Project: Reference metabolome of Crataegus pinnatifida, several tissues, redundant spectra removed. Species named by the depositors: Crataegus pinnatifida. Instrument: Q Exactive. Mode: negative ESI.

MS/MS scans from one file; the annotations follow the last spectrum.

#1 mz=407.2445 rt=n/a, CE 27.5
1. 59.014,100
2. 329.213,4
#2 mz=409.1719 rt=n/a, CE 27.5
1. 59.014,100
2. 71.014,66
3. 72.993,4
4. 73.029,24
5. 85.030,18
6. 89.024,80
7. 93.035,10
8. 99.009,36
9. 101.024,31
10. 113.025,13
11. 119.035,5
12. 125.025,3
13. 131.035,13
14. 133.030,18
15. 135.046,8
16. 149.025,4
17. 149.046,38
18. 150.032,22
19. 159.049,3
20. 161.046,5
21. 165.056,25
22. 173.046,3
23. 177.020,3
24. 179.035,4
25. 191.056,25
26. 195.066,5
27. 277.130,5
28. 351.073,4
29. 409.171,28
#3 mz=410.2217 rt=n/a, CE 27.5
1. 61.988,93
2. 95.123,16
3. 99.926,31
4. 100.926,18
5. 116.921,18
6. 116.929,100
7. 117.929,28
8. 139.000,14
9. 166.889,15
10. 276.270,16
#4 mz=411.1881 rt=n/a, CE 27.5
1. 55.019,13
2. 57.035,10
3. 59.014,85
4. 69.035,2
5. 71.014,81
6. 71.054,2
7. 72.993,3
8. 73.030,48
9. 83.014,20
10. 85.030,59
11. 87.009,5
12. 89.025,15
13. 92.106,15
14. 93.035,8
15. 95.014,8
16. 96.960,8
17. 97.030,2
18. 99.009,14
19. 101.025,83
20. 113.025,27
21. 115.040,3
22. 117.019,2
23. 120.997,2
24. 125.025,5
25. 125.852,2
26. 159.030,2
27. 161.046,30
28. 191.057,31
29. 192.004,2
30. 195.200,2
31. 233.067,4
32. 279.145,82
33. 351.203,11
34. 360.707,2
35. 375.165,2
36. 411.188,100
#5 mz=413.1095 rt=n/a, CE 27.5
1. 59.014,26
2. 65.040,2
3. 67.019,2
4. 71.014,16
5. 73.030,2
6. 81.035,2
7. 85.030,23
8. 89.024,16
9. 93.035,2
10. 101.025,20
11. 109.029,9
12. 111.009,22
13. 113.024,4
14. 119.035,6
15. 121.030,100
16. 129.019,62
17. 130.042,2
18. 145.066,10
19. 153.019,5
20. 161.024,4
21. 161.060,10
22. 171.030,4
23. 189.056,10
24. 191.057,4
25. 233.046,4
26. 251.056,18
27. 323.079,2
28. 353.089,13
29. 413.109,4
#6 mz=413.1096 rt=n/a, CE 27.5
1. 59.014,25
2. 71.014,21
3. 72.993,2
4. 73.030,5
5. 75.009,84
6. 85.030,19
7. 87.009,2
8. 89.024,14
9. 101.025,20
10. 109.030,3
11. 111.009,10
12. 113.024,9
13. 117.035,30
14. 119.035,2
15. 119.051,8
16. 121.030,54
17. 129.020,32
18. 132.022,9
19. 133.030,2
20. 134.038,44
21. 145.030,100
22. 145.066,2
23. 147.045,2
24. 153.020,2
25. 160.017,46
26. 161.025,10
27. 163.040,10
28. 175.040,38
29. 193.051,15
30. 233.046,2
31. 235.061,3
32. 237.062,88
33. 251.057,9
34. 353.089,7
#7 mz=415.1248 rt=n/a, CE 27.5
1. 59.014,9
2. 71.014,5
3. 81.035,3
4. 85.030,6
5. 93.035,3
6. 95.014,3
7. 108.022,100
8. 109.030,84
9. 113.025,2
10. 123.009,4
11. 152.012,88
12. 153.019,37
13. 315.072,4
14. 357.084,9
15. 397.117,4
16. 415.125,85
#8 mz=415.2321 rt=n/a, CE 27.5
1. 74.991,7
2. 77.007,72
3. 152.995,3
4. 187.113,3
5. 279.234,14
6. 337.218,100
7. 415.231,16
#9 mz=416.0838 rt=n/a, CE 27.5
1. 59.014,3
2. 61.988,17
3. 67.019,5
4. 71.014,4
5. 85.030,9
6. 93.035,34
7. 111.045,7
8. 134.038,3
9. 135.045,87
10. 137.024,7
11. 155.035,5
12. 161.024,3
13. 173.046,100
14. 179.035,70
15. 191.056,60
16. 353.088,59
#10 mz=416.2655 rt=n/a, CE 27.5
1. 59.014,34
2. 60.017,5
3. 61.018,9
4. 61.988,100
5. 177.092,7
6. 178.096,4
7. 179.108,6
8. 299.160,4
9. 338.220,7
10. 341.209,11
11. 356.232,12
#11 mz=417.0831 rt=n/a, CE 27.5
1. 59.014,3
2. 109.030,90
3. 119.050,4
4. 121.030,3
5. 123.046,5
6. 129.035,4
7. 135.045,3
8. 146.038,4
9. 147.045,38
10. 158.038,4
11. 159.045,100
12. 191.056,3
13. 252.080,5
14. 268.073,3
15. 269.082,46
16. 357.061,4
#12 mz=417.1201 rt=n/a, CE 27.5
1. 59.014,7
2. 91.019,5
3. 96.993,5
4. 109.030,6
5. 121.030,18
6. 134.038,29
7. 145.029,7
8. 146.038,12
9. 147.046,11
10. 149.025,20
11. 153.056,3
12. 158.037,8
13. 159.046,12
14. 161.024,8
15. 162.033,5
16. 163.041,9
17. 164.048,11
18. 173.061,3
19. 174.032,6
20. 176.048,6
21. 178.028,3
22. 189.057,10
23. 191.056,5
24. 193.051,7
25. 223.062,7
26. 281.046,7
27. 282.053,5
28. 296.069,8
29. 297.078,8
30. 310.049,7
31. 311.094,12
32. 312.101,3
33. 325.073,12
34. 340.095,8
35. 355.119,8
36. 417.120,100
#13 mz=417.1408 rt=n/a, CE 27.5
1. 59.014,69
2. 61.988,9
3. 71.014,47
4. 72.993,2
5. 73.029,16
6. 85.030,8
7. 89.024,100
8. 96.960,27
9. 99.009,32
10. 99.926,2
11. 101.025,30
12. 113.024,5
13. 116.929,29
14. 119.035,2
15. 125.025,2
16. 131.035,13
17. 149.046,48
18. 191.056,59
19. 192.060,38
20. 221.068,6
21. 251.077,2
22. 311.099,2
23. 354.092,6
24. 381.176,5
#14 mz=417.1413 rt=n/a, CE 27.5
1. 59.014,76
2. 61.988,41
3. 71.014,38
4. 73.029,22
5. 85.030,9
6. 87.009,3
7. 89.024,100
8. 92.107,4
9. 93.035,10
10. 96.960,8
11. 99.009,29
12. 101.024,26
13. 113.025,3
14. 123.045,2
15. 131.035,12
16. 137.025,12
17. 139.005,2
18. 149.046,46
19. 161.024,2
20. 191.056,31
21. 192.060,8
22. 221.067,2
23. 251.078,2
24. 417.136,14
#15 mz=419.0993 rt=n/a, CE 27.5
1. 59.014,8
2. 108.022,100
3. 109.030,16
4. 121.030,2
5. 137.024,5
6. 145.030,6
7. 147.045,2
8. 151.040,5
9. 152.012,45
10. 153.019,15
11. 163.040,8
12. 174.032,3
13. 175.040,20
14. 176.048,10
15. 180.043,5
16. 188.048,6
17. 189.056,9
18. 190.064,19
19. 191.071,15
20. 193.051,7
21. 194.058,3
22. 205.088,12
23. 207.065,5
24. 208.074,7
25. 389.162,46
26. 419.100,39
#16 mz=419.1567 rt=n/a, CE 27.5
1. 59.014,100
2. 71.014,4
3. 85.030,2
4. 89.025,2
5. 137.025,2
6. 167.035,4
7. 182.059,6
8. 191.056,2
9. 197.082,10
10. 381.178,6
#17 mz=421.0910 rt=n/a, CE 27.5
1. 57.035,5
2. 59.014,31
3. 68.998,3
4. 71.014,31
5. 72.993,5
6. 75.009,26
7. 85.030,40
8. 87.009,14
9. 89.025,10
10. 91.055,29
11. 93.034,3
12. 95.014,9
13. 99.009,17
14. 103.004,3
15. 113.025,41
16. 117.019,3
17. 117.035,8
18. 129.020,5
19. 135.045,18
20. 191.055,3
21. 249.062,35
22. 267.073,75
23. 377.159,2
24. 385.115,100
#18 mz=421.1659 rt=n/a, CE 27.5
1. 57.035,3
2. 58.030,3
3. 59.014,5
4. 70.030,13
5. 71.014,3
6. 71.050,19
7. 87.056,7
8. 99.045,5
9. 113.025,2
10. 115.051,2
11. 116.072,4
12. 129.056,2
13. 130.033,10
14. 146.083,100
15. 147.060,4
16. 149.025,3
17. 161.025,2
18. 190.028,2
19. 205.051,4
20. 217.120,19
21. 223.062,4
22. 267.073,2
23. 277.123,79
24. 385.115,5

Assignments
1 (407.2445): The ion is C23H35O6-.
Assigned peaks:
59.014 C2H3O2-
2 (409.1719): Ion C17H29O11-, likely [M-H]- of C17H30O11; structure open.
Assigned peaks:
59.014 C2H3O2-
71.014 C3H3O2-
73.029 C3H5O2-
85.030 C4H5O2-
89.024 C3H5O3-
93.035 C6H5O-
99.009 C4H3O3-
101.024 C4H5O3-
113.025 C5H5O3-
119.035 C4H7O4-
131.035 C5H7O4-
133.030 C8H5O2-
135.046 C8H7O2-
149.025 C8H5O3-
149.046 C5H9O5-
150.032 C8H6O3-•
161.046 C6H9O5-
165.056 C9H9O3-
191.056 C7H11O6-
195.066 C10H11O4-
277.130 C12H21O7- loss of C5H8O4
409.171 C17H29O11- (precursor)
3 (410.2217): Not annotated.
4 (411.1881): Ion C17H31O11-, likely [M-H]- of C17H32O11; structure open. Likely class: Fatty Acyls. Estimated probability 0.97.
Assigned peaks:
55.019 C3H3O-
57.035 C3H5O-
59.014 C2H3O2-
71.014 C3H3O2-
73.030 C3H5O2-
83.014 C4H3O2-
85.030 C4H5O2-
87.009 C3H3O3-
89.025 C3H5O3-
93.035 C6H5O-
95.014 C5H3O2-
99.009 C4H3O3-
101.025 C4H5O3-
113.025 C5H5O3-
125.025 C6H5O3-
161.046 C6H9O5-
191.057 C7H11O6-
233.067 C9H13O7- loss of C8H18O4
279.145 C12H23O7- loss of C5H8O4
411.188 C17H31O11- (precursor)
5 (413.1095): The ion is C18H21O11-. Estimated probability 0.91.
Assigned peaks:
59.014 C2H3O2-
71.014 C3H3O2-
85.030 C4H5O2-
89.024 C3H5O3-
101.025 C4H5O3-
109.029 C6H5O2-
111.009 C5H3O3-
113.024 C5H5O3-
119.035 C4H7O4-
121.030 C7H5O2-
129.019 C5H5O4-
145.066 C10H9O-
153.019 C7H5O4-
161.024 C9H5O3-
161.060 C10H9O2-
171.030 C7H7O5-
189.056 C11H9O3-
233.046 C12H9O5- loss of C6H12O6
251.056 C12H11O6- loss of C6H10O5
353.089 C16H17O9- loss of C2H4O2
413.109 C18H21O11- (precursor)
6 (413.1096): The ion is C18H21O11-.
Assigned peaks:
59.014 C2H3O2-
71.014 C3H3O2-
73.030 C3H5O2-
75.009 C2H3O3-
85.030 C4H5O2-
89.024 C3H5O3-
101.025 C4H5O3-
111.009 C5H3O3-
113.024 C5H5O3-
117.035 C8H5O-
119.051 C8H7O-
121.030 C7H5O2-
129.020 C5H5O4-
134.038 C8H6O2-•
145.030 C9H5O2-
161.025 C9H5O3-
163.040 C9H7O3-
175.040 C10H7O3-
193.051 C10H9O4-
237.062 C8H13O8- loss of C10H8O3
251.057 C12H11O6- loss of C6H10O5
353.089 C16H17O9- loss of C2H4O2
7 (415.1248): Ion C18H23O11-, likely [M-H]- of C18H24O11; structure open. Estimated probability 1.00.
Assigned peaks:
59.014 C2H3O2-
71.014 C3H3O2-
85.030 C4H5O2-
108.022 C6H4O2-•
109.030 C6H5O2-
152.012 C7H4O4-•
153.019 C7H5O4-
357.084 C15H17O10- loss of C3H6O
415.125 C18H23O11- (precursor)
8 (415.2321): The ion is C25H35O3S-.
Assigned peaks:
74.991 C2H3OS-
77.007 C2H5OS-
279.234 C18H31O2- loss of C7H4OS
337.218 C23H29O2- loss of C2H6OS
415.231 C25H35O3S- (precursor)
9 (416.0838): The ion is C16H18NO12-. Estimated probability 0.96.
Assigned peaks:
67.019 C4H3O-
85.030 C4H5O2-
93.035 C6H5O-
111.045 C6H7O2-
135.045 C8H7O2-
137.024 C7H5O3-
155.035 C7H7O4-
173.046 C7H9O5-
179.035 C9H7O4-
191.056 C7H11O6-
10 (416.2655): Unassigned.
11 (417.0831): The ion is C20H17O10-.
Chance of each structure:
O=C1OC(c2ccc(O)c(O)c2)C2C(=O)OC(c3ccc(O)c(O)c3)C12 as [M+CH3COO]- (0.08)
Phellinsin A, O=C1OC(c2ccc(O)c(O)c2)C(C(=O)O)C1=Cc1ccc(O)c(O)c1 as [M+CH3COO]- (0.05)
CC(=O)OC(c1ccc(O)c(O)c1)C1C(=O)OC(c2ccc(O)c(O)c2)C1C(=O)O as [M-H]- (in silico) (0.04)
something else (0.83)
Assigned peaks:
109.030 C6H5O2-
119.050 C8H7O-
123.046 C7H7O2-
147.045 C9H7O2-
159.045 C10H7O2-
269.082 C16H13O4- loss of C4H4O6
12 (417.1201): Ion C21H21O9-, likely [M-H]- of C21H22O9; structure open. Estimated probability 0.98.
Assigned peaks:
59.014 C2H3O2-
96.993 C4HO3-
109.030 C6H5O2-
121.030 C7H5O2-
134.038 C8H6O2-•
145.029 C9H5O2-
146.038 C9H6O2-•
147.046 C9H7O2-
149.025 C8H5O3-
153.056 C8H9O3-
158.037 C10H6O2-•
159.046 C10H7O2-
161.024 C9H5O3-
162.033 C9H6O3-•
163.041 C9H7O3-
164.048 C9H8O3-•
173.061 C11H9O2-
174.032 C10H6O3-•
176.048 C10H8O3-•
189.057 C11H9O3-
191.056 C7H11O6-
193.051 C10H9O4-
223.062 C11H11O5- loss of C10H10O4
281.046 C16H9O5- loss of C5H12O4
282.053 C16H10O5-•
296.069 C17H12O5-•
297.078 C17H13O5- loss of C4H8O4
310.049 C17H10O6-•
325.073 C18H13O6- loss of C3H8O3
340.095 C19H16O6-•
355.119 C20H19O6- loss of CH2O3
417.120 C21H21O9- (precursor)
13 (417.1408): Ion C18H25O11-, likely [M-H]- of C18H26O11; structure open. Estimated probability 0.97.
Chance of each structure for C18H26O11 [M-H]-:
OCC1(O)COC(OCC2OC(OCc3ccc(O)cc3)C(O)C(O)C2O)C1O (0.49)
OCC1(O)COC(OCC2OC(OCc3ccccc3O)C(O)C(O)C2O)C1O (in silico) (0.03)
something else (0.48)
Assigned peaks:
59.014 C2H3O2-
71.014 C3H3O2-
73.029 C3H5O2-
85.030 C4H5O2-
89.024 C3H5O3-
99.009 C4H3O3-
101.025 C4H5O3-
113.024 C5H5O3-
131.035 C5H7O4-
149.046 C5H9O5-
191.056 C7H11O6-
221.068 C8H13O7- loss of C10H12O4
14 (417.1413): The ion is C18H25O11-.
Assigned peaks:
59.014 C2H3O2-
71.014 C3H3O2-
73.029 C3H5O2-
85.030 C4H5O2-
89.024 C3H5O3-
93.035 C6H5O-
99.009 C4H3O3-
101.024 C4H5O3-
131.035 C5H7O4-
137.025 C7H5O3-
149.046 C5H9O5-
191.056 C7H11O6-
417.136 C18H25O11- (precursor)
15 (419.0993): Ion C20H19O10-, likely [M-H]- of C20H20O10; structure open. Estimated probability 0.92.
Chance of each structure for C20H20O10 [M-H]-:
O=C(OCC1OC(Oc2ccc(O)c(C(=O)O)c2)C(O)C(O)C1O)c1ccccc1 (0.47)
something else (0.53)
Assigned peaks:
59.014 C2H3O2-
108.022 C6H4O2-•
109.030 C6H5O2-
137.024 C7H5O3-
145.030 C9H5O2-
151.040 C8H7O3-
152.012 C7H4O4-•
153.019 C7H5O4-
163.040 C9H7O3-
175.040 C10H7O3-
189.056 C11H9O3-
190.064 C11H10O3-•
191.071 C11H11O3-
193.051 C10H9O4-
205.088 C12H13O3-
419.100 C20H19O10- (precursor)
16 (419.1567): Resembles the [M+CH3COO]- spectrum of 2-[(4-hydroxy-3,5-dimethoxyphenyl)methoxy]-6-(hydroxymethyl)oxane-3,4,5-triol (COc1cc(COC2OC(CO)C(O)C(O)C2O)cc(OC)c1O, m/z 405.1402); the precursor differs by +CH2. So [M+CH3COO]- of C16H24O9. Suggests one more CH2 (methylated form or homolog). The scaffold is a hypothesis.
Assigned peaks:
59.014 C2H3O2-
71.014 C3H3O2-
85.030 C4H5O2-
167.035 C8H7O4-
197.082 C10H13O4-
17 (421.0910): Ion C17H22ClO10-, likely [M+Cl]- of C17H22O10; structure open. Estimated probability 0.92.
Chance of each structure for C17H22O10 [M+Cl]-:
O=C(Cc1ccccc1)OCC(O)COC1OC(C(=O)O)C(O)C(O)C1O (in silico) (0.09)
O=C(Cc1ccccc1)OCC(CO)OC1OC(C(=O)O)C(O)C(O)C1O (in silico) (0.05)
something else (0.86)
Assigned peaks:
57.035 C3H5O-
59.014 C2H3O2-
71.014 C3H3O2-
72.993 C2HO3-
75.009 C2H3O3-
85.030 C4H5O2-
87.009 C3H3O3-
89.025 C3H5O3-
91.055 C7H7-
95.014 C5H3O2-
99.009 C4H3O3-
113.025 C5H5O3-
117.035 C8H5O-
129.020 C5H5O4-
135.045 C8H7O2-
249.062 C9H13O8- loss of C8H9ClO2
267.073 C9H15O9- loss of C8H7ClO
385.115 C17H21O10- loss of HCl
18 (421.1659): Ion C17H29N2O8S-, likely [M-H]- of C17H30N2O8S; structure open. Estimated probability 0.93.
Chance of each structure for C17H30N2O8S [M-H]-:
COC(=O)CC(SCCNC(=O)CCNC(=O)C(O)C(C)(C)CO)C(=O)OC (0.08)
CC(C)(CO)C(O)C(=O)NCCC(=O)NCCSC(=O)CC(O)CCC(=O)O (0.04)
something else (0.88)
Assigned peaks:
59.014 C2H3O2-
70.030 C3H4NO-
71.050 C4H7O-
87.056 C3H7N2O-
99.045 C5H7O2-
116.072 C5H10NO2-
130.033 C5H8NOS-
146.083 C6H12NO3-
205.051 C11H9O4-
217.120 C9H17N2O4-
223.062 C11H11O5- loss of C6H18N2O3S
277.123 C11H21N2O4S- loss of C6H8O4
